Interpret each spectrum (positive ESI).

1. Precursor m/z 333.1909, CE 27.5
- Mz 153.1275 Int 999 = C10H17O+
- Mz 85.0291 Int 940 = C4H5O2+
- Mz 113.0965 Int 932 = C7H13O+
- Mz 171.1381 Int 752 = C10H19O2+
- Mz 95.0861 Int 626 = C7H11+
- Mz 127.1122 Int 493 = C8H15O+
- Mz 69.0343 Int 289 = C4H5O+
- Mz 97.0291 Int 272 = C5H5O2+
- Mz 145.0498 Int 253 = C6H9O4+
- Mz 109.1017 Int 225 = C8H13+
- Mz 127.0393 Int 212 = C6H7O3+
- Mz 99.0808 Int 184 = C6H11O+
- Mz 155.1431 Int 176 = C10H19O+
- Mz 135.1171 Int 172 = C10H15+
Annotation: Composition C16H29O7+; not identified further.

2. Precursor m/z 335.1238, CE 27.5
- Mz 317.1133 Int 999 = C16H17N2O5+ (H2O lost)
- Mz 335.1238 Int 252 = C16H19N2O6+ precursor
- Mz 257.0922 Int 137 = C14H13N2O3+ (C2H6O3 lost)
- Mz 299.1023 Int 119 = C16H15N2O4+ (2 H2O lost)
- Mz 271.1075 Int 97 = C15H15N2O3+ (CH2O2 + H2O lost)
- Mz 229.0974 Int 83 = C13H13N2O2+
- Mz 55.0176 Int 64 = C3H3O+
- Mz 243.1128 Int 64 = C14H15N2O2+ (C2H4O4 lost)
- Mz 289.1184 Int 58 = C15H17N2O4+ (CH2O2 lost)
- Mz 201.1026 Int 56 = C12H13N2O+
- Mz 227.0812 Int 40 = C13H11N2O2+
- Mz 245.0918 Int 40 = C13H13N2O3+ (C3H6O3 lost)
- Mz 228.1033 Int 34
- Mz 287.1031 Int 32
Annotation: Composition C16H19N2O6+; not identified further.

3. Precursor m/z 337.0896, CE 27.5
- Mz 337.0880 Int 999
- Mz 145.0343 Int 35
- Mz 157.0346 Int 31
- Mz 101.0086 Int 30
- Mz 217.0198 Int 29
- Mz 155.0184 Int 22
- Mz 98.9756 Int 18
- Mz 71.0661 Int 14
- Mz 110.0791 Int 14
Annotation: No confident match or formula.

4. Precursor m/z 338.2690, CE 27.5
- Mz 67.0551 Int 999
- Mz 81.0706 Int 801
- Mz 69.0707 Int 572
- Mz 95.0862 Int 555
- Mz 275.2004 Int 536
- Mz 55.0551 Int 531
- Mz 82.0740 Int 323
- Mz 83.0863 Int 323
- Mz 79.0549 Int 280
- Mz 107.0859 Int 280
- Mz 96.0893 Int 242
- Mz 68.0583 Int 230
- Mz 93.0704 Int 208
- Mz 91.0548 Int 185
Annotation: No annotation.

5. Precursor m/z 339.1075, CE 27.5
- Mz 177.0547 Int 999 = C10H9O3+
- Mz 145.0285 Int 544 = C9H5O2+
- Mz 117.0338 Int 223 = C8H5O+
- Mz 321.0969 Int 119 = C16H17O7+ (H2O lost)
- Mz 81.0342 Int 111 = C5H5O+
- Mz 149.0597 Int 82 = C9H9O2+
- Mz 89.0392 Int 68 = C7H5+
- Mz 81.0705 Int 60 = C6H9+
- Mz 123.1172 Int 52 = C9H15+
- Mz 69.0343 Int 51 = C4H5O+
- Mz 85.0291 Int 50 = C4H5O2+
- Mz 91.0548 Int 49 = C7H7+
- Mz 95.0860 Int 37
- Mz 109.1014 Int 37
Annotation: Composition C16H19O8+; not identified further. Class: Cinnamic acids and derivatives.

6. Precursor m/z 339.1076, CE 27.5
- Mz 177.0548 Int 999 = C10H9O3+
- Mz 145.0285 Int 539 = C9H5O2+
- Mz 117.0339 Int 230 = C8H5O+
- Mz 321.0967 Int 174 = C16H17O7+ (H2O lost)
- Mz 81.0342 Int 136 = C5H5O+
- Mz 109.1017 Int 73 = C8H13+
- Mz 149.0599 Int 68 = C9H9O2+
- Mz 69.0344 Int 65 = C4H5O+
- Mz 89.0391 Int 65 = C7H5+
- Mz 81.0706 Int 58 = C6H9+
- Mz 85.0290 Int 49 = C4H5O2+
- Mz 67.0551 Int 44 = C5H7+
- Mz 91.0550 Int 42 = C7H7+
- Mz 109.0289 Int 41 = C6H5O2+
Annotation: Composition C16H19O8+; not identified further. Class: Cinnamic acids and derivatives.

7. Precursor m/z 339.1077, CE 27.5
- Mz 177.0547 Int 999 = C10H9O3+
- Mz 145.0285 Int 545 = C9H5O2+
- Mz 117.0338 Int 222 = C8H5O+
- Mz 321.0968 Int 109 = C16H17O7+ (H2O lost)
- Mz 81.0342 Int 85 = C5H5O+
- Mz 149.0598 Int 77 = C9H9O2+
- Mz 89.0392 Int 60 = C7H5+
- Mz 85.0291 Int 44 = C4H5O2+
- Mz 69.0343 Int 42 = C4H5O+
- Mz 339.1076 Int 41 = C16H19O8+ precursor
Annotation: Composition C16H19O8+; not identified further.

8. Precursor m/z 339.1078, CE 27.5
- Mz 177.0548 Int 999 = C10H9O3+
- Mz 145.0285 Int 505 = C9H5O2+
- Mz 117.0339 Int 172 = C8H5O+
- Mz 339.1070 Int 77 = C16H19O8+ precursor
- Mz 149.0598 Int 67 = C9H9O2+
- Mz 321.0965 Int 48 = C16H17O7+ (H2O lost)
- Mz 69.0343 Int 47 = C4H5O+
- Mz 89.0392 Int 45 = C7H5+
- Mz 81.0342 Int 40 = C5H5O+
- Mz 85.0290 Int 36
Annotation: Composition C16H19O8+; not identified further.

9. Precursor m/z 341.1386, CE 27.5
- Mz 137.0599 Int 999 = C8H9O2+
- Mz 161.0598 Int 358 = C10H9O2+
- Mz 175.0755 Int 336 = C11H11O2+
- Mz 187.0755 Int 295 = C12H11O2+
- Mz 105.0704 Int 195 = C8H9+
- Mz 311.1281 Int 178 = C19H19O4+ (CH2O lost)
- Mz 251.1068 Int 170 = C17H15O2+ (C3H6O3 lost)
- Mz 133.0651 Int 146 = C9H9O+
- Mz 279.1017 Int 134 = C18H15O3+ (C2H6O2 lost)
- Mz 291.1018 Int 113 = C19H15O3+ (CH6O2 lost)
- Mz 219.0802 Int 109 = C16H11O+
- Mz 323.1284 Int 91 = C20H19O4+ (H2O lost)
- Mz 115.0545 Int 75 = C9H7+
- Mz 122.0366 Int 68
Annotation: Composition C20H21O5+; not identified further.

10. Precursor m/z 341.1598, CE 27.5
- Mz 161.0962 Int 999 = C11H13O+
- Mz 133.1014 Int 885 = C10H13+
- Mz 105.0703 Int 509 = C8H9+
- Mz 137.0598 Int 170 = C8H9O2+
- Mz 179.0340 Int 155 = C9H7O4+
- Mz 91.0547 Int 138 = C7H7+
- Mz 146.0726 Int 123 = C10H10O+•
- Mz 85.0290 Int 118 = C4H5O2+
- Mz 119.0861 Int 89 = C9H11+
- Mz 179.1062 Int 86 = C11H15O2+
- Mz 69.0343 Int 82 = C4H5O+
- Mz 93.0706 Int 79 = C7H9+
- Mz 121.0650 Int 73 = C8H9O+
- Mz 131.0856 Int 57 = C10H11+
Annotation: Composition C17H25O7+; not identified further.

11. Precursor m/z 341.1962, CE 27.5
- Mz 81.0342 Int 999 = C5H5O+
- Mz 93.0705 Int 589 = C7H9+
- Mz 81.0706 Int 454 = C6H9+
- Mz 67.0551 Int 435 = C5H7+
- Mz 269.1254 Int 416
- Mz 137.0600 Int 385 = C8H9O2+
- Mz 91.0548 Int 370 = C7H7+
- Mz 79.0549 Int 325 = C6H7+
- Mz 95.0862 Int 246 = C7H11+
- Mz 107.0495 Int 243 = C7H7O+
- Mz 105.0704 Int 234 = C8H9+
- Mz 135.0806 Int 224 = C9H11O+
- Mz 57.0345 Int 223 = C3H5O+
- Mz 55.0551 Int 222 = C4H7+
Annotation: Composition C18H29O6+; not identified further.

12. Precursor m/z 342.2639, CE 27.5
- Mz 79.0549 Int 999 = C6H7+
- Mz 67.0551 Int 965 = C5H7+
- Mz 93.0705 Int 814 = C7H9+
- Mz 107.0859 Int 754 = C8H11+
- Mz 91.0549 Int 728 = C7H7+
- Mz 81.0706 Int 679 = C6H9+
- Mz 121.1015 Int 647 = C9H13+
- Mz 275.2005 Int 591 = C18H27O2+ (CH9NO2 lost)
- Mz 109.1017 Int 567 = C8H13+
- Mz 173.1176 Int 567 = C9H17O3+
- Mz 55.0551 Int 556 = C4H7+
- Mz 95.0859 Int 476 = C7H11+
- Mz 125.0963 Int 418 = C8H13O+
- Mz 97.1018 Int 417 = C7H13+
Annotation: Composition C19H36NO4+; not identified further.

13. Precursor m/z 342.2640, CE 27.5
- Mz 151.1119 Int 999 = C10H15O+
- Mz 133.1014 Int 978 = C10H13+
- Mz 109.1016 Int 822 = C8H13+
- Mz 81.0706 Int 798 = C6H9+
- Mz 67.0552 Int 697 = C5H7+
- Mz 275.2007 Int 662 = C18H27O2+ (CH9NO2 lost)
- Mz 107.0861 Int 496 = C8H11+
- Mz 95.0862 Int 492 = C7H11+
- Mz 125.0962 Int 485 = C8H13O+
- Mz 91.0549 Int 441 = C7H7+
- Mz 105.0703 Int 436 = C8H9+
- Mz 93.0704 Int 400 = C7H9+
- Mz 183.1383 Int 399 = C11H19O2+
- Mz 55.0552 Int 376 = C4H7+
Annotation: Ion C19H36NO4+, likely [M+NH4]+ of C19H32O4; structure open.

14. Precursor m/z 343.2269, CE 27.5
- Mz 343.2269 Int 999 = C22H31O3+ precursor
- Mz 145.1013 Int 737 = C11H13+
- Mz 95.0861 Int 733 = C7H11+
- Mz 105.0704 Int 659 = C8H9+
- Mz 93.0705 Int 658 = C7H9+
- Mz 95.0498 Int 512 = C6H7O+
- Mz 163.1119 Int 497 = C11H15O+
- Mz 107.0860 Int 433 = C8H11+
- Mz 151.0755 Int 400 = C9H11O2+
- Mz 91.0548 Int 310 = C7H7+
- Mz 221.1537 Int 298 = C14H21O2+
- Mz 119.0859 Int 278 = C9H11+
- Mz 81.0706 Int 270 = C6H9+
- Mz 67.0551 Int 261 = C5H7+
Annotation: Composition C22H31O3+; not identified further.

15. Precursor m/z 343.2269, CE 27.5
- Mz 343.2269 Int 999 = C22H31O3+ precursor
- Mz 105.0704 Int 781 = C8H9+
- Mz 145.1013 Int 732 = C11H13+
- Mz 93.0705 Int 683 = C7H9+
- Mz 95.0861 Int 663 = C7H11+
- Mz 163.1118 Int 590 = C11H15O+
- Mz 107.0860 Int 487 = C8H11+
- Mz 95.0497 Int 472 = C6H7O+
- Mz 151.0754 Int 431 = C9H11O2+
- Mz 91.0548 Int 343 = C7H7+
- Mz 117.0703 Int 328 = C9H9+
- Mz 81.0706 Int 318 = C6H9+
- Mz 221.1538 Int 289 = C14H21O2+
- Mz 119.0858 Int 256 = C9H11+
Annotation: Composition C22H31O3+; not identified further.

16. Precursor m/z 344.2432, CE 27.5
- Mz 67.0551 Int 999 = C5H7+
- Mz 55.0551 Int 538 = C4H7+
- Mz 93.0705 Int 533 = C7H9+
- Mz 81.0706 Int 529 = C6H9+
- Mz 79.0549 Int 525 = C6H7+
- Mz 91.0548 Int 457 = C7H7+
- Mz 189.1123 Int 438 = C9H17O4+
- Mz 107.0860 Int 431 = C8H11+
- Mz 97.1016 Int 399 = C7H13+
- Mz 95.0862 Int 378 = C7H11+
- Mz 69.0707 Int 321 = C5H9+
- Mz 125.0963 Int 316 = C8H13O+
- Mz 83.0862 Int 277 = C6H11+
- Mz 105.0704 Int 271 = C8H9+
Annotation: Ion C18H34NO5+, likely [M+NH4]+ of C18H30O5; structure open.

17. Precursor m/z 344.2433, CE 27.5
- Mz 97.0654 Int 999 = C6H9O+
- Mz 69.0707 Int 880 = C5H9+
- Mz 81.0706 Int 652 = C6H9+
- Mz 79.0549 Int 522 = C6H7+
- Mz 67.0551 Int 513 = C5H7+
- Mz 95.0498 Int 513 = C6H7O+
- Mz 115.0758 Int 504 = C6H11O2+
- Mz 93.0705 Int 470 = C7H9+
- Mz 81.0343 Int 381 = C5H5O+
- Mz 91.0549 Int 364 = C7H7+
- Mz 71.0499 Int 346 = C4H7O+
- Mz 95.0863 Int 302 = C7H11+
- Mz 105.0704 Int 297 = C8H9+
- Mz 107.0860 Int 291 = C8H11+
Annotation: Ion C18H34NO5+, likely [M+NH4]+ of C18H30O5; structure open.

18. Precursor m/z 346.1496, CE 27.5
- Mz 184.0969 Int 999 = C9H14NO3+
- Mz 166.0865 Int 794 = C9H12NO2+
- Mz 126.0916 Int 749 = C7H12NO+
- Mz 148.0758 Int 669 = C9H10NO+
- Mz 108.0812 Int 648 = C7H10N+
- Mz 85.0291 Int 210 = C4H5O2+
- Mz 120.0811 Int 151 = C8H10N+
- Mz 156.1021 Int 102 = C8H14NO2+
- Mz 328.1395 Int 99 = C15H22NO7+ (H2O lost)
- Mz 138.0914 Int 92 = C8H12NO+
- Mz 137.0600 Int 91 = C8H9O2+
- Mz 86.0970 Int 84 = C5H12N+
- Mz 105.0341 Int 82 = C7H5O+
- Mz 69.0343 Int 76 = C4H5O+
Annotation: Composition C15H24NO8+; not identified further.

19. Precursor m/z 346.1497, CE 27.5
- Mz 85.0291 Int 999 = C4H5O2+
- Mz 107.0496 Int 793 = C7H7O+
- Mz 105.0340 Int 539 = C7H5O+
- Mz 145.0498 Int 433 = C6H9O4+
- Mz 97.0291 Int 306 = C5H5O2+
- Mz 166.0865 Int 290 = C9H12NO2+
- Mz 149.0599 Int 275 = C9H9O2+
- Mz 69.0344 Int 250 = C4H5O+
- Mz 127.0390 Int 238 = C6H7O3+
- Mz 86.0972 Int 222
- Mz 180.0869 Int 178 = C6H14NO5+
- Mz 167.0708 Int 160 = C9H11O3+
- Mz 148.0758 Int 117
- Mz 61.0293 Int 109 = C2H5O2+
Annotation: Composition C15H24NO8+; not identified further. Class: Organooxygen compounds.

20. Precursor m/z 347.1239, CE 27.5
- Mz 347.1242 Int 999 = C17H19N2O6+ precursor
- Mz 329.1134 Int 512 = C17H17N2O5+ (H2O lost)
- Mz 311.1028 Int 389 = C17H15N2O4+ (2 H2O lost)
- Mz 283.1080 Int 164 = C16H15N2O3+ (CH2O2 + H2O lost)
- Mz 255.0766 Int 91 = C14H11N2O3+ (C3H8O3 lost)
- Mz 269.0923 Int 84 = C15H13N2O3+ (C2H6O3 lost)
- Mz 227.0810 Int 75 = C13H11N2O2+
- Mz 199.0873 Int 59 = C12H11N2O+
- Mz 293.0923 Int 56 = C17H13N2O3+ (3 H2O lost)
- Mz 241.0970 Int 55 = C14H13N2O2+
- Mz 213.0665 Int 52 = C12H9N2O2+
- Mz 255.1125 Int 51 = C15H15N2O2+ (C2H4O4 lost)
- Mz 273.0874 Int 47 = C14H13N2O4+ (C3H6O2 lost)
- Mz 201.0661 Int 35 = C11H9N2O2+
Annotation: Ion C17H19N2O6+, likely [M+H]+ of C17H18N2O6; structure open.
Possible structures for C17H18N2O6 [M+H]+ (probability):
- O=Cc1cc(CCC(=O)O)c(Cc2[nH]c(C=O)cc2CCC(=O)O)[nH]1 20%
- other 80%

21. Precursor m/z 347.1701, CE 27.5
- Mz 107.0860 Int 999 = C8H11+
- Mz 167.1068 Int 893 = C10H15O2+
- Mz 85.0291 Int 444 = C4H5O2+
- Mz 209.0810 Int 342
- Mz 55.0187 Int 295 = C3H3O+
- Mz 185.1174 Int 259 = C10H17O3+
- Mz 149.0961 Int 238 = C10H13O+
- Mz 121.1015 Int 230 = C9H13+
- Mz 79.0550 Int 203 = C6H7+
- Mz 93.0704 Int 192 = C7H9+
- Mz 177.0545 Int 191 = C10H9O3+
- Mz 81.0707 Int 176 = C6H9+
- Mz 272.1050 Int 163
- Mz 69.0343 Int 154 = C4H5O+
Annotation: Composition C16H27O8+; not identified further.

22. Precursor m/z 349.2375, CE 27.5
- Mz 275.2007 Int 999 = C18H27O2+ (C3H6O2 lost)
- Mz 229.0749 Int 790
- Mz 56.9657 Int 636
- Mz 349.2357 Int 487 = C21H33O4+ precursor
- Mz 213.0798 Int 450
- Mz 247.0855 Int 385
- Mz 231.0905 Int 370
- Mz 81.0706 Int 360 = C6H9+
- Mz 93.0704 Int 306 = C7H9+
- Mz 67.0551 Int 287 = C5H7+
- Mz 105.0703 Int 254 = C8H9+
- Mz 79.0549 Int 248 = C6H7+
- Mz 243.0901 Int 246
- Mz 91.0548 Int 240 = C7H7+
Annotation: Composition C21H33O4+; not identified further.

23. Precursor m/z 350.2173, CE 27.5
- Mz 135.1170 Int 999 = C10H15+
- Mz 93.0704 Int 417 = C7H9+
- Mz 85.0290 Int 330 = C4H5O2+
- Mz 107.0859 Int 286 = C8H11+
- Mz 79.0549 Int 189 = C6H7+
- Mz 145.0495 Int 130 = C6H9O4+
- Mz 153.1276 Int 110 = C10H17O+
- Mz 127.0387 Int 92 = C6H7O3+
- Mz 91.0547 Int 67 = C7H7+
- Mz 97.0289 Int 66 = C5H5O2+
- Mz 81.0706 Int 55 = C6H9+
- Mz 70.0776 Int 44
- Mz 69.0344 Int 42 = C4H5O+
- Mz 70.0815 Int 41
Annotation: Ion C16H32NO7+, likely [M+NH4]+ of C16H28O7; structure open. Class: Prenol lipids.
Possible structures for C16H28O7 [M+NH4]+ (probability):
- CC(C)C1(OC2OC(CO)C(O)C(O)C2O)CC=C(CO)CC1 5%
- CC(C)=CCC(O)C(C)=CCOC1OC(CO)C(O)C(O)C1O 5%
- other 90%

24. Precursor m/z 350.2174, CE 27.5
- Mz 153.1275 Int 999 = C10H17O+
- Mz 135.1170 Int 188 = C10H15+
- Mz 81.0707 Int 126 = C6H9+
- Mz 71.0499 Int 110 = C4H7O+
- Mz 93.0705 Int 98 = C7H9+
- Mz 107.0860 Int 56 = C8H11+
- Mz 73.0655 Int 40 = C4H9O+
Annotation: Ion C16H32NO7+, likely [M+NH4]+ of C16H28O7; structure open.

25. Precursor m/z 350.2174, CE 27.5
- Mz 135.1170 Int 999 = C10H15+
- Mz 93.0705 Int 938 = C7H9+
- Mz 107.0860 Int 615 = C8H11+
- Mz 85.0291 Int 413 = C4H5O2+
- Mz 153.1276 Int 349 = C10H17O+
- Mz 69.0707 Int 320 = C5H9+
- Mz 95.0861 Int 205 = C7H11+
- Mz 109.1016 Int 183 = C8H13+
- Mz 81.0706 Int 141 = C6H9+
- Mz 91.0548 Int 131 = C7H7+
- Mz 97.0290 Int 125 = C5H5O2+
- Mz 145.0497 Int 121 = C6H9O4+
- Mz 97.0654 Int 109 = C6H9O+
- Mz 55.0551 Int 80 = C4H7+
Annotation: Ion C16H32NO7+, likely [M+NH4]+ of C16H28O7; structure open.

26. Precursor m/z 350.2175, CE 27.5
- Mz 93.0705 Int 999 = C7H9+
- Mz 135.1170 Int 980 = C10H15+
- Mz 107.0860 Int 619 = C8H11+
- Mz 85.0291 Int 390 = C4H5O2+
- Mz 153.1276 Int 388 = C10H17O+
- Mz 109.1017 Int 277 = C8H13+
- Mz 69.0707 Int 214 = C5H9+
- Mz 95.0863 Int 170 = C7H11+
- Mz 81.0706 Int 160 = C6H9+
- Mz 91.0548 Int 119 = C7H7+
- Mz 97.0653 Int 105 = C6H9O+
- Mz 67.0549 Int 101 = C5H7+
- Mz 97.0287 Int 100 = C5H5O2+
- Mz 127.0389 Int 91 = C6H7O3+
Annotation: Ion C16H32NO7+, likely [M+NH4]+ of C16H28O7; structure open.
Possible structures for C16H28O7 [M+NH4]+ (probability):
- CC(C)C1(OC2OC(CO)C(O)C(O)C2O)CC=C(CO)CC1 5%
- CC(C)=CCC(O)C(C)=CCOC1OC(CO)C(O)C(O)C1O 5%
- other 90%

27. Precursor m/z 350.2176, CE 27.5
- Mz 93.0706 Int 999 = C7H9+
- Mz 135.1171 Int 987 = C10H15+
- Mz 107.0861 Int 644 = C8H11+
- Mz 85.0291 Int 478 = C4H5O2+
- Mz 69.0708 Int 367 = C5H9+
- Mz 153.1277 Int 352 = C10H17O+
- Mz 95.0862 Int 191 = C7H11+
- Mz 109.1016 Int 176 = C8H13+
- Mz 81.0707 Int 174 = C6H9+
- Mz 145.0497 Int 140 = C6H9O4+
- Mz 91.0549 Int 133 = C7H7+
- Mz 97.0290 Int 133 = C5H5O2+
- Mz 55.0552 Int 115 = C4H7+
- Mz 69.0343 Int 107 = C4H5O+
Annotation: Ion C16H32NO7+, likely [M+NH4]+ of C16H28O7; structure open. Class: Prenol lipids.

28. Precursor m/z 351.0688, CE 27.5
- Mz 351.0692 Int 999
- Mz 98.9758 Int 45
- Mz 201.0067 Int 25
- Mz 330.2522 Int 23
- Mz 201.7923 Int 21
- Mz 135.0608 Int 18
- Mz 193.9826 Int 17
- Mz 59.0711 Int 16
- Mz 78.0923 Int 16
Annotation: Not annotated.

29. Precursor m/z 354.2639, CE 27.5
- Mz 154.1228 Int 999 = C9H16NO+
- Mz 172.1333 Int 488 = C9H18NO2+
- Mz 354.2645 Int 420 = C20H36NO4+ precursor
- Mz 196.1334 Int 400 = C11H18NO2+
- Mz 109.1016 Int 268 = C8H13+
- Mz 294.2434 Int 201 = C18H32NO2+ (C2H4O2 lost)
- Mz 67.0551 Int 196 = C5H7+
- Mz 93.0704 Int 147 = C7H9+
- Mz 56.0504 Int 144 = C3H6N+
- Mz 137.0965 Int 129 = C9H13O+
- Mz 81.0707 Int 127 = C6H9+
- Mz 214.1437 Int 127 = C11H20NO3+
- Mz 95.0861 Int 124 = C7H11+
- Mz 69.0707 Int 119 = C5H9+
Annotation: Composition C20H36NO4+; not identified further.

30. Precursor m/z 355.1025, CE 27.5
- Mz 193.0497 Int 999 = C10H9O4+
- Mz 105.0340 Int 53 = C7H5O+
Annotation: Composition C16H19O9+; not identified further. Class: Coumarins and derivatives.

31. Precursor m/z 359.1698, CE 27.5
- Mz 197.1173 Int 999 = C11H17O3+
- Mz 107.0859 Int 515 = C8H11+
- Mz 179.1067 Int 410 = C11H15O2+
- Mz 85.0291 Int 367 = C4H5O2+
- Mz 133.1013 Int 339 = C10H13+
- Mz 161.0963 Int 239 = C11H13O+
- Mz 359.1677 Int 200 = C17H27O8+ precursor
- Mz 97.0289 Int 117 = C5H5O2+
- Mz 69.0344 Int 113 = C4H5O+
- Mz 91.0547 Int 110 = C7H7+
- Mz 105.0702 Int 94 = C8H9+
- Mz 135.1174 Int 94 = C10H15+
- Mz 135.0801 Int 86 = C9H11O+
- Mz 145.0497 Int 86 = C6H9O4+
Annotation: Ion C17H27O8+, likely [M+H]+ of C17H26O8; structure open.
Possible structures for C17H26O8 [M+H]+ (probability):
- CC1(C)CC(OC2OC(CO)C(O)C(O)C2O)CC2(C)OC(=O)C=C12 38%
- other 62%

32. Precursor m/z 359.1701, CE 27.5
- Mz 197.1174 Int 999 = C11H17O3+
- Mz 131.0493 Int 545 = C9H7O+
- Mz 179.1069 Int 381 = C11H15O2+
- Mz 85.0291 Int 305 = C4H5O2+
- Mz 103.0547 Int 289 = C8H7+
- Mz 133.1013 Int 228 = C10H13+
- Mz 107.0860 Int 207 = C8H11+
- Mz 135.1170 Int 200 = C10H15+
- Mz 163.0755 Int 147 = C10H11O2+
- Mz 137.0599 Int 108 = C8H9O2+
- Mz 93.0705 Int 107 = C7H9+
- Mz 161.0963 Int 104 = C11H13O+
- Mz 105.0702 Int 96 = C8H9+
- Mz 97.0290 Int 74 = C5H5O2+
Annotation: Ion C17H27O8+, likely [M+H]+ of C17H26O8; structure open.
Possible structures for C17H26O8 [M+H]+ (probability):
- CC1(C)CC(OC2OC(CO)C(O)C(O)C2O)CC2(C)OC(=O)C=C12 38%
- other 62%

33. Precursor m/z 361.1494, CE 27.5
- Mz 167.0705 Int 999 = C9H11O3+
- Mz 199.0966 Int 323 = C10H15O4+
- Mz 121.0651 Int 180 = C8H9O+
- Mz 139.0754 Int 149 = C8H11O2+
- Mz 93.0705 Int 136 = C7H9+
- Mz 149.0600 Int 98 = C9H9O2+
- Mz 79.0550 Int 77 = C6H7+
- Mz 123.0809 Int 71 = C8H11O+
- Mz 91.0548 Int 53 = C7H7+
- Mz 85.0291 Int 44 = C4H5O2+
Annotation: Ion C16H25O9+, likely [M+H]+ of C16H24O9; structure open.
Possible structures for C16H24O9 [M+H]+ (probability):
- COC(=O)C1=COC(OC2OC(CO)C(O)C(O)C2O)C2CCCC12 (in silico) 13%
- other 87%

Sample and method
Study organism: Salix chienii
Mass spectrometer: Q Exactive
Project: Reference metabolome of Salix chienii, several tissues, redundant spectra removed
